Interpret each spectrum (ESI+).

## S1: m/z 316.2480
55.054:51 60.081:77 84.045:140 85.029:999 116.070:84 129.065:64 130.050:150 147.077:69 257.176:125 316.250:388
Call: Level 3: CAR 10:0 | C17H33NO4 | [M+H]+. Retention time: 272 s.
Annotated peaks: m/z 55.054 C4H7+; m/z 60.081 C3H10N+; m/z 84.045 C4H6NO+; m/z 85.029 C4H5O2+; m/z 116.070 C5H10NO2+; m/z 130.050 C5H8NO3+; m/z 316.250 C17H34NO4+ (precursor)

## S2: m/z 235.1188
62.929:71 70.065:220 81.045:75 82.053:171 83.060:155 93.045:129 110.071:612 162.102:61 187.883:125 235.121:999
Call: C11H14N4O2, seen as [M+H]+. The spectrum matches Cyclo(his-pro), O=C1NC(Cc2cnc[nH]2)C(=O)N2CCCC12 (MSI level 2). Retention time: 423 s.
Annotated peaks: m/z 70.065 C4H8N+ pyrrolinium (proline/pyrrolidine immonium); m/z 81.045 C4H5N2+ from *Cc1cnc[nH]1; m/z 83.060 C4H7N2+ from *Cc1cnc[nH]1; m/z 93.045 C5H5N2+; m/z 110.071 C5H8N3+ histidine immonium; m/z 162.102 C9H12N3+; m/z 235.121 C11H15N4O2+ (precursor)

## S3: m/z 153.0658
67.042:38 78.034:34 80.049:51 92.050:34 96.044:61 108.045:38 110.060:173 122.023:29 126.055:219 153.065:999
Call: Formula only (level 4): C7H8N2O2, [M+H]+. Retention time: 428 s.
Annotated peaks: m/z 78.034 C5H4N+; m/z 80.049 C5H6N+; m/z 92.050 C6H6N+; m/z 96.044 C5H6NO+; m/z 108.045 C6H6NO+; m/z 110.060 C6H8NO+; m/z 122.023 C6H4NO2+; m/z 126.055 C6H8NO2+; m/z 153.065 C7H9N2O2+ (precursor)

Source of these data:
Sample origin: Homo sapiens
MS platform: Q Exactive
Extract: chloroform/methanol/water (1:3:1)
Method: pHILIC, Q Exactive, positive mode MS/MS
Smoking: NonSmoker
Material: urine
Clinical group: resistant hypertension patients
Dataset: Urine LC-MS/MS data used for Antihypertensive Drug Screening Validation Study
